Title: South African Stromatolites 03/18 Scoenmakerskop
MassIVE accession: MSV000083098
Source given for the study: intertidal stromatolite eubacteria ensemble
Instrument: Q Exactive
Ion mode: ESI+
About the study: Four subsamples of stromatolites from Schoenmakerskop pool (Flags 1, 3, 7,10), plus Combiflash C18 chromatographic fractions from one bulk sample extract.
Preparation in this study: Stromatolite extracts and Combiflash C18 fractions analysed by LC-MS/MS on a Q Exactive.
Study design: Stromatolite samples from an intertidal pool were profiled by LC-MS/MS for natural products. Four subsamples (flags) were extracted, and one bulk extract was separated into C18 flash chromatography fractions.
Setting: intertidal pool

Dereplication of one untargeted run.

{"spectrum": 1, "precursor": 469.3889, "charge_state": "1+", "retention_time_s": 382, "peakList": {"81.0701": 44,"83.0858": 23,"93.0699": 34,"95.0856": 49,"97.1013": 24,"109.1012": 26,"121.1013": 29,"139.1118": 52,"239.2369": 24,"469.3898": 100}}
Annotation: Best ion formula, uncertain: C28H53O5+.
Peak formulas, by exact mass: 81.0701: C6H9+; 83.0858: C6H11+; 93.0699: C7H9+; 95.0856: C7H11+; 97.1013: C7H13+; 109.1012: C8H13+; 121.1013: C9H13+; 139.1118: C9H15O+; 239.2369: C16H31O+; 469.3898: precursor

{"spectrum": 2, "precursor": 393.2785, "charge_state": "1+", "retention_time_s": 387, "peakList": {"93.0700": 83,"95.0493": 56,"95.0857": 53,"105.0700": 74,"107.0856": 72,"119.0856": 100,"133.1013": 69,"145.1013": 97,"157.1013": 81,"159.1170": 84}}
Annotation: Likely formula C27H36O2 ([M+H]+, ion C27H37O2+). Class: Prenol lipids.
Peak formulas, by exact mass: 93.0700: C7H9+; 95.0493: C6H7O+; 95.0857: C7H11+; 105.0700: C8H9+; 107.0856: C8H11+; 119.0856: C9H11+; 133.1013: C10H13+; 145.1013: C11H13+; 157.1013: C12H13+; 159.1170: C12H15+
Possible structures for C27H36O2 [M+H]+ (probability): 34% 3-hydroxy-10'-apo-alpha-carotenal, CC(C=CC=O)=CC=CC=C(C)C=CC=C(C)C=CC1C(C)=CC(O)CC1(C)C; 66% not listed

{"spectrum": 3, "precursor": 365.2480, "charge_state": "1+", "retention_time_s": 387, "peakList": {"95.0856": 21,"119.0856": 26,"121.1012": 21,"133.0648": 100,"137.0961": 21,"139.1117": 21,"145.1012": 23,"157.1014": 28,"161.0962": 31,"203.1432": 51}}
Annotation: Likely formula C25H32O2 ([M+H]+, ion C25H33O2+).
Peak formulas, by exact mass: 95.0856: C7H11+; 119.0856: C9H11+; 121.1012: C9H13+; 133.0648: C9H9O+; 137.0961: C9H13O+; 139.1117: C9H15O+; 145.1012: C11H13+; 157.1014: C12H13+; 161.0962: C11H13O+; 203.1432: C14H19O+
Possible structures for C25H32O2 [M+H]+ (probability): 9% CC(C=O)=CC=CC=C(C)C=CC=C(C)C=CC1=C(C)C(=O)CCC1(C)C (in silico); 4% CC(C=CC1=C(O)CCCC1(C)C)=CC=CC(C)=Cc1ccc(O)c(C)c1; 87% not listed

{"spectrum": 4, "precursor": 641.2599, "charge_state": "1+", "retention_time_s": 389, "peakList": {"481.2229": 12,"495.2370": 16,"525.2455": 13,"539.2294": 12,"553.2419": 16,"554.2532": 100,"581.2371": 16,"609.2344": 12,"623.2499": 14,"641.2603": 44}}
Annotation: Likely formula C35H36N4O8 ([M+H]+, ion C35H37N4O8+).
Peak formulas, by exact mass: 539.2294: C31H31N4O5+; 554.2532: C34H36NO6+ loss of CHN3O2; 609.2344: C34H33N4O7+ loss of CH4O; 623.2499: C35H35N4O7+ loss of H2O; 641.2603: precursor

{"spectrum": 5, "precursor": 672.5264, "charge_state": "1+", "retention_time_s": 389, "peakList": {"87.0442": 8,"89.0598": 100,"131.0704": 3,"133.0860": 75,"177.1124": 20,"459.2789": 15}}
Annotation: Likely formula C34H70O11 ([M+NH4]+, ion C34H74NO11+).
Peak formulas, by exact mass: 87.0442: C4H7O2+; 89.0598: C4H9O2+; 133.0860: C6H13O3+; 177.1124: C8H17O4+; 459.2789: C20H43O11+
Possible structures for C34H70O11 [M+NH4]+ (probability): 28% CCCCCCCCCCCCCCOCCOCCOCCOCCOCCOCCOCCOCCOCCOCCO; 5% CCCCCCCCCCCCC(C)OCCOCCOCCOCCOCCOCCOCCOCCOCCOCCO (in silico); 67% not listed
